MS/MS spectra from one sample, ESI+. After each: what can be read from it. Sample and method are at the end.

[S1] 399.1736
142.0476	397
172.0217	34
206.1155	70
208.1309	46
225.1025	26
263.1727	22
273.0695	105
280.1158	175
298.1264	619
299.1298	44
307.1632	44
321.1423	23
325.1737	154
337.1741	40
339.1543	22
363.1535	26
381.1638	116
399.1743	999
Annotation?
Ion C16H28N2NaO8+, likely [M+Na]+ of C16H28N2O8; structure open. Confidence 0.99. RT 3.6 min.
Peak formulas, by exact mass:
399.1743 = C16H28N2NaO8+ precursor
381.1638 = C16H26N2NaO7+ loss of H2O
337.1741 = C15H26N2NaO5+ loss of CH2O3
325.1737 = C14H26N2NaO5+ loss of C2H2O3
307.1632 = C14H24N2NaO4+ loss of C2H4O4
298.1264 = C12H21NNaO6+ loss of C4H7NO2
280.1158 = C12H19NNaO5+ loss of C4H9NO3
273.0695 = C8H14N2NaO7+ loss of C8H14O
225.1025 = C14H13N2O+ loss of C2H15NaO7
208.1309 = C10H19NNaO2+ loss of C6H9NO6
206.1155 = C10H17NNaO2+ loss of C6H11NO6
172.0217 = C4H7NNaO5+
142.0476 = C4H9NNaO3+
Chance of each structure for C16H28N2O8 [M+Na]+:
CCCCCCCC(=O)NC(C(=O)NC(C(=O)O)C(C)O)C(O)C(=O)O (in silico), p=10%
none of these, p=90%

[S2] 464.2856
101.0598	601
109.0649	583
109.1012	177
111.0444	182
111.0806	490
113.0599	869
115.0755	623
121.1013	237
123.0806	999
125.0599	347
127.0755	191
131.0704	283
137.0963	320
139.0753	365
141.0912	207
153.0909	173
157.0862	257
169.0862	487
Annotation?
Ion C22H42NO9+, likely [M+NH4]+ of C22H38O9; structure open. Confidence 0.90. RT 6.6 min.
Peak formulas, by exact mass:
169.0862 = C9H13O3+
157.0862 = C8H13O3+
153.0909 = C9H13O2+
141.0912 = C8H13O2+
139.0753 = C8H11O2+
137.0963 = C9H13O+
131.0704 = C6H11O3+
127.0755 = C7H11O2+
125.0599 = C7H9O2+
123.0806 = C8H11O+
121.1013 = C9H13+
115.0755 = C6H11O2+
113.0599 = C6H9O2+
111.0806 = C7H11O+
111.0444 = C6H7O2+
109.1012 = C8H13+
109.0649 = C7H9O+
101.0598 = C5H9O2+

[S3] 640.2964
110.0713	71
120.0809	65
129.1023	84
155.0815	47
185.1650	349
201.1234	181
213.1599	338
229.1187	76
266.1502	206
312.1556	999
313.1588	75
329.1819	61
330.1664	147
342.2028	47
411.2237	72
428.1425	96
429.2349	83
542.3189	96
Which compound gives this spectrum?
Ion C25H47N5O12P+, likely [M+H]+ of C25H46N5O12P; structure open. Confidence 0.96. RT 2.6 min.
Peak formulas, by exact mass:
542.3189 = C25H44N5O8+ loss of H3PO4
428.1425 = C14H27N3O10P+
342.2028 = C16H28N3O5+
330.1664 = C14H24N3O6+
312.1556 = C14H22N3O5+
266.1502 = C13H20N3O3+
229.1187 = C10H17N2O4+
213.1599 = C11H21N2O2+
201.1234 = C9H17N2O3+
185.1650 = C10H21N2O+
155.0815 = C7H11N2O2+
120.0809 = C8H10N+
110.0713 = C5H8N3+

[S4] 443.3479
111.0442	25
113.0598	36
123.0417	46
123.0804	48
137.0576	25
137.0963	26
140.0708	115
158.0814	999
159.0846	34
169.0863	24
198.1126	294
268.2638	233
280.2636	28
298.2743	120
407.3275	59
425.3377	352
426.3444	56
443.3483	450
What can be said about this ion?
Tentative composition C24H47N2O5+. Confidence 0.58. RT 6.3 min.
Peak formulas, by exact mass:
443.3483 = C24H47N2O5+ precursor
425.3377 = C24H45N2O4+ loss of H2O
407.3275 = C24H43N2O3+ loss of 2 H2O
298.2743 = C18H36NO2+ loss of C6H11NO3
268.2638 = C17H34NO+ loss of C7H13NO4
198.1126 = C10H16NO3+
158.0814 = C7H12NO3+
140.0708 = C7H10NO2+
123.0804 = C8H11O+

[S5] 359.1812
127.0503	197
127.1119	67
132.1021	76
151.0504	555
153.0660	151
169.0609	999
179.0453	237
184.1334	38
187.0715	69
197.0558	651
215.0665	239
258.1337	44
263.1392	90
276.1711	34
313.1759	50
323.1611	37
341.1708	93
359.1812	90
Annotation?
Ion C16H27N2O7+, likely [M+H]+ of C16H26N2O7; structure open. Confidence 0.93. RT 3.6 min.
Peak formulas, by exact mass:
359.1812 = C16H27N2O7+ precursor
341.1708 = C16H25N2O6+ loss of H2O
313.1759 = C15H25N2O5+ loss of CH2O2
263.1392 = C14H19N2O3+ loss of C2H8O4
258.1337 = C12H20NO5+ loss of C4H7NO2
215.0665 = C8H11N2O5+ loss of C8H16O2
197.0558 = C8H9N2O4+ loss of C8H18O3
187.0715 = C7H11N2O4+ loss of C9H16O3
179.0453 = C8H7N2O3+ loss of C8H20O4
169.0609 = C7H9N2O3+ loss of C9H18O4
153.0660 = C7H9N2O2+
151.0504 = C7H7N2O2+
132.1021 = C6H14NO2+
127.1119 = C8H15O+
127.0503 = C5H7N2O2+

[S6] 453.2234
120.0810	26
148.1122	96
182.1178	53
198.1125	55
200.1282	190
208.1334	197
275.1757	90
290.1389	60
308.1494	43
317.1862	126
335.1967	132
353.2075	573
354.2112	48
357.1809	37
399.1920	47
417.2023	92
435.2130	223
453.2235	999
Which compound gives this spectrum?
Ion C22H33N2O8+, likely [M+H]+ of C22H32N2O8; structure open. Confidence 0.84. RT 2.7 min.
Peak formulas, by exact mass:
453.2235 = C22H33N2O8+ precursor
435.2130 = C22H31N2O7+ loss of H2O
417.2023 = C22H29N2O6+ loss of 2 H2O
399.1920 = C22H27N2O5+ loss of 3 H2O
357.1809 = C20H25N2O4+ loss of C2H8O4
353.2075 = C18H29N2O5+ loss of C4H4O3
335.1967 = C18H27N2O4+ loss of C4H6O4
317.1862 = C18H25N2O3+ loss of C4H8O5
308.1494 = C16H22NO5+ loss of C6H11NO3
290.1389 = C16H20NO4+ loss of C6H13NO4
275.1757 = C16H23N2O2+ loss of C6H10O6
208.1334 = C12H18NO2+
200.1282 = C10H18NO3+
198.1125 = C10H16NO3+
182.1178 = C10H16NO2+
148.1122 = C10H14N+
120.0810 = C8H10N+

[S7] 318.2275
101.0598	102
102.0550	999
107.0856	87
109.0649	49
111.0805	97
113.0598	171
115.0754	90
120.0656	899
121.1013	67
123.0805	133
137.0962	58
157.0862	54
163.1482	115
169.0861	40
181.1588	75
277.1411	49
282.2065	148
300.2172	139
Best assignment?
Ion C16H32NO5+, likely [M+H]+ of C16H31NO5; structure open. Confidence 0.99. RT 5.5 min.
Peak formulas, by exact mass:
300.2172 = C16H30NO4+ loss of H2O
282.2065 = C16H28NO3+ loss of 2 H2O
181.1588 = C12H21O+ loss of C4H11NO4
163.1482 = C12H19+ loss of C4H13NO5
157.0862 = C8H13O3+ loss of C8H19NO2
137.0962 = C9H13O+ loss of C7H19NO4
123.0805 = C8H11O+ loss of C8H21NO4
121.1013 = C9H13+ loss of C7H19NO5
120.0656 = C4H10NO3+ loss of C12H22O2
115.0754 = C6H11O2+
113.0598 = C6H9O2+
111.0805 = C7H11O+
109.0649 = C7H9O+
107.0856 = C8H11+
102.0550 = C4H8NO2+
101.0598 = C5H9O2+

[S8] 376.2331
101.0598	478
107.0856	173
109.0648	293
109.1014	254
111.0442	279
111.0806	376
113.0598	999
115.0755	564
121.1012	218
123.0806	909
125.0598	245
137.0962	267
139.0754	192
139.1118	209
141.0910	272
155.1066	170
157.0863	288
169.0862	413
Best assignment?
Ion C18H34NO7+, likely [M+NH4]+ of C18H30O7; structure open. Confidence 0.95. RT 5.4 min.
Peak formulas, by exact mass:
169.0862 = C9H13O3+
157.0863 = C8H13O3+
155.1066 = C9H15O2+
141.0910 = C8H13O2+
139.1118 = C9H15O+
139.0754 = C8H11O2+
137.0962 = C9H13O+
125.0598 = C7H9O2+
123.0806 = C8H11O+
121.1012 = C9H13+
115.0755 = C6H11O2+
113.0598 = C6H9O2+
111.0806 = C7H11O+
111.0442 = C6H7O2+
109.1014 = C8H13+
109.0648 = C7H9O+
107.0856 = C8H11+
101.0598 = C5H9O2+

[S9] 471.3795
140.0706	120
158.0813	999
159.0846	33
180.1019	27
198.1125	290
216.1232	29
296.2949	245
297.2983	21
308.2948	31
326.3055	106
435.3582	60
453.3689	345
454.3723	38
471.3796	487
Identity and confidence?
Ion C26H51N2O5+, likely [M+H]+ of C26H50N2O5; structure open. Confidence 0.77. RT 6.9 min.
Peak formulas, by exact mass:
471.3796 = C26H51N2O5+ precursor
453.3689 = C26H49N2O4+ loss of H2O
435.3582 = C26H47N2O3+ loss of 2 H2O
326.3055 = C20H40NO2+ loss of C6H11NO3
296.2949 = C19H38NO+ loss of C7H13NO4
198.1125 = C10H16NO3+
158.0813 = C7H12NO3+
140.0706 = C7H10NO2+

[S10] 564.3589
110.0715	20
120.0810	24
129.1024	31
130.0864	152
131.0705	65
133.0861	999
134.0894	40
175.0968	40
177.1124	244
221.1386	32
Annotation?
dodecaethylene glycol, OCCOCCOCCOCCOCCOCCOCCOCCOCCOCCOCCOCCO; C24H50O13, [M+NH4]+. No standard was run. Confidence 0.90. RT 2.9 min.
Peak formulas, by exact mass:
177.1124 = C8H17O4+
133.0861 = C6H13O3+
131.0705 = C6H11O3+
Chance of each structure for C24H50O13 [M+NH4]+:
dodecaethylene glycol, OCCOCCOCCOCCOCCOCCOCCOCCOCCOCCOCCOCCO, p=90%
none of these, p=10%

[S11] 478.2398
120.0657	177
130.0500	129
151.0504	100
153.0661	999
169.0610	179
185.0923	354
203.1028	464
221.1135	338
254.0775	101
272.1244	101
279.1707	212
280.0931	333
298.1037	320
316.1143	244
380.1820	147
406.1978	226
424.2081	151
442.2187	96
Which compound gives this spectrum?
Ion C20H36N3O10+, likely [M+H]+ of C20H35N3O10; structure open. Confidence 0.96. RT 3.6 min.
Peak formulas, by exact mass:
442.2187 = C20H32N3O8+ loss of 2 H2O
424.2081 = C20H30N3O7+ loss of 3 H2O
406.1978 = C20H28N3O6+ loss of H8O4
380.1820 = C18H26N3O6+ loss of C2H10O4
316.1143 = C12H18N3O7+ loss of C8H18O3
279.1707 = C15H23N2O3+ loss of C5H13NO7
272.1244 = C11H18N3O5+
254.0775 = C10H12N3O5+
221.1135 = C8H17N2O5+
203.1028 = C8H15N2O4+
185.0923 = C8H13N2O3+
169.0610 = C7H9N2O3+
153.0661 = C7H9N2O2+
151.0504 = C7H7N2O2+
130.0500 = C5H8NO3+
120.0657 = C4H10NO3+

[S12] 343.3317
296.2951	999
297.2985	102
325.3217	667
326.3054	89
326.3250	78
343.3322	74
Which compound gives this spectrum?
Ion C20H43N2O2+, likely [M+H]+ of C20H42N2O2; structure open. Confidence 0.98. RT 7.0 min.
Peak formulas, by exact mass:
343.3322 = C20H43N2O2+ precursor
326.3054 = C20H40NO2+ loss of NH3
325.3217 = C20H41N2O+ loss of H2O
296.2951 = C19H38NO+ loss of CH5NO

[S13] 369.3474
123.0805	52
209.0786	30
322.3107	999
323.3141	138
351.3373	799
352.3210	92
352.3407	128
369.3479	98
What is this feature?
Ion C22H45N2O2+, likely [M+H]+ of C22H44N2O2; structure open. Confidence 0.95. RT 7.0 min.
Peak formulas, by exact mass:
369.3479 = C22H45N2O2+ precursor
352.3210 = C22H42NO2+ loss of NH3
351.3373 = C22H43N2O+ loss of H2O
322.3107 = C21H40NO+ loss of CH5NO
123.0805 = C8H11O+

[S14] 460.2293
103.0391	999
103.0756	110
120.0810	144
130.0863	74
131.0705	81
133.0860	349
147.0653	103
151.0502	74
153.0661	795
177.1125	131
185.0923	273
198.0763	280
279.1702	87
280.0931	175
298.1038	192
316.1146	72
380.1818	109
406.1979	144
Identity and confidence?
Composition C20H34N3O9+; not identified further. This ion alone may not settle the call. Confidence 0.95. RT 3.6 min.
Peak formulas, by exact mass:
406.1979 = C20H28N3O6+ loss of 3 H2O
380.1818 = C18H26N3O6+ loss of C2H8O3
316.1146 = C12H18N3O7+ loss of C8H16O2
298.1038 = C12H16N3O6+ loss of C8H18O3
279.1702 = C15H23N2O3+ loss of C5H11NO6
198.0763 = C9H12NO4+
185.0923 = C8H13N2O3+
177.1125 = C8H17O4+
153.0661 = C7H9N2O2+
151.0502 = C7H7N2O2+
147.0653 = C6H11O4+
133.0860 = C6H13O3+
131.0705 = C6H11O3+
130.0863 = C6H12NO2+
120.0810 = C8H10N+
103.0756 = C5H11O2+
103.0391 = C4H7O3+

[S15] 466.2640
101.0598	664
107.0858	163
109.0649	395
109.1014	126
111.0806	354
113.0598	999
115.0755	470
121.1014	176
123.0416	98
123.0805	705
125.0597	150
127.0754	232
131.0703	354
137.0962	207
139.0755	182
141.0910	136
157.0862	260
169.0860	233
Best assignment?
Ion C21H40NO10+, likely [M+NH4]+ of C21H36O10; structure open. Confidence 0.90. RT 5.7 min.
Peak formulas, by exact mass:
169.0860 = C9H13O3+
157.0862 = C8H13O3+
141.0910 = C8H13O2+
139.0755 = C8H11O2+
137.0962 = C9H13O+
131.0703 = C6H11O3+
127.0754 = C7H11O2+
125.0597 = C7H9O2+
123.0805 = C8H11O+
121.1014 = C9H13+
115.0755 = C6H11O2+
113.0598 = C6H9O2+
111.0806 = C7H11O+
109.1014 = C8H13+
109.0649 = C7H9O+
107.0858 = C8H11+
101.0598 = C5H9O2+

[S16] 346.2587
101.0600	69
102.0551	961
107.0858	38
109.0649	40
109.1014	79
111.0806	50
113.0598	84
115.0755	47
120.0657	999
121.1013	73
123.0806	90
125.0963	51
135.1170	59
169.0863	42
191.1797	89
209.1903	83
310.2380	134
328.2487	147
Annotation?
Ion C18H36NO5+, likely [M+H]+ of C18H35NO5; structure open. Class: Carboxylic acids and derivatives. Confidence 0.96. RT 6.7 min.
Peak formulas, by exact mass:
328.2487 = C18H34NO4+ loss of H2O
310.2380 = C18H32NO3+ loss of 2 H2O
209.1903 = C14H25O+ loss of C4H11NO4
169.0863 = C9H13O3+ loss of C9H23NO2
135.1170 = C10H15+
125.0963 = C8H13O+
123.0806 = C8H11O+
121.1013 = C9H13+
120.0657 = C4H10NO3+
115.0755 = C6H11O2+
113.0598 = C6H9O2+
111.0806 = C7H11O+
109.1014 = C8H13+
109.0649 = C7H9O+
102.0551 = C4H8NO2+
101.0600 = C5H9O2+

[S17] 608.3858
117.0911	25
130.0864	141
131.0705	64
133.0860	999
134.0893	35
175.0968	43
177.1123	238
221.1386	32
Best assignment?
Composition C26H58NO14+; not identified further. Confidence 0.99. RT 3.0 min.
Peak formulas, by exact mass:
177.1123 = C8H17O4+
175.0968 = C8H15O4+
133.0860 = C6H13O3+
131.0705 = C6H11O3+

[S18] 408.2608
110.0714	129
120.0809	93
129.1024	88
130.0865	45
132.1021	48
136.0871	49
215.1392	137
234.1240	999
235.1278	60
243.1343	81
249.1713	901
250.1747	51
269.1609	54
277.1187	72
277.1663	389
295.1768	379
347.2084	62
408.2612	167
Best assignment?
Ion C20H34N5O4+, likely [M+H]+ of C20H33N5O4; structure open. Confidence 0.86. RT 2.8 min.
Peak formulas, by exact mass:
408.2612 = C20H34N5O4+ precursor
347.2084 = C18H27N4O3+ loss of C2H7NO
295.1768 = C14H23N4O3+ loss of C6H11NO
277.1663 = C14H21N4O2+ loss of C6H13NO2
277.1187 = C14H17N2O4+ loss of C6H17N3
269.1609 = C12H21N4O3+ loss of C8H13NO
249.1713 = C13H21N4O+ loss of C7H13NO3
243.1343 = C11H19N2O4+ loss of C9H15N3
234.1240 = C12H16N3O2+ loss of C8H18N2O2
215.1392 = C10H19N2O3+ loss of C10H15N3O
136.0871 = C7H10N3+
132.1021 = C6H14NO2+
130.0865 = C6H12NO2+
120.0809 = C8H10N+
110.0714 = C5H8N3+

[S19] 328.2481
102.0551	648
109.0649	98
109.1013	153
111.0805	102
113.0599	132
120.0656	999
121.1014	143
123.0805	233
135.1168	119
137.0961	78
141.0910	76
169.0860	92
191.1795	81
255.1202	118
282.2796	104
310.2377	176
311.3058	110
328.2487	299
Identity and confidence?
Composition C18H34NO4+; not identified further. Confidence 1.00. RT 6.6 min.
Peak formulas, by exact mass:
328.2487 = C18H34NO4+ precursor
310.2377 = C18H32NO3+ loss of H2O
191.1795 = C14H23+ loss of C4H11NO4
169.0860 = C9H13O3+ loss of C9H21NO
141.0910 = C8H13O2+ loss of C10H21NO2
137.0961 = C9H13O+ loss of C9H21NO3
135.1168 = C10H15+ loss of C8H19NO4
123.0805 = C8H11O+
121.1014 = C9H13+
120.0656 = C4H10NO3+
113.0599 = C6H9O2+
111.0805 = C7H11O+
109.1013 = C8H13+
109.0649 = C7H9O+
102.0551 = C4H8NO2+

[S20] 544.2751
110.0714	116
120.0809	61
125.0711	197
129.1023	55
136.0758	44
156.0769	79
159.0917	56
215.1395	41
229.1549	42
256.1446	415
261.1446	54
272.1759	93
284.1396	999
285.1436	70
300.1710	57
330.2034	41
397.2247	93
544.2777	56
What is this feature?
Ion C27H38N5O7+, likely [M+H]+ of C27H37N5O7; structure open. Confidence 0.98. RT 2.9 min.
Peak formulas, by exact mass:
544.2777 = C27H38N5O7+ precursor
397.2247 = C22H29N4O3+ loss of C5H9NO4
330.2034 = C15H28N3O5+
300.1710 = C17H22N3O2+
284.1396 = C16H18N3O2+
272.1759 = C16H22N3O+
261.1446 = C11H21N2O5+
256.1446 = C15H18N3O+
229.1549 = C11H21N2O3+
215.1395 = C10H19N2O3+
159.0917 = C10H11N2+
156.0769 = C6H10N3O2+
136.0758 = C8H10NO+
125.0711 = C6H9N2O+
120.0809 = C8H10N+
110.0714 = C5H8N3+

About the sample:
Sample origin: Paraburkholderia sp. GV073
Mass spectrometer: Q Exactive
Run details: extract: methanol-water (1:1); method: C18 reverse phase, positive mode, Q Exactive; medium: R2A; strain: Paraburkholderia sp. GV073; material: culture supernatant
Dataset: Populus trees 153 microbial isolates
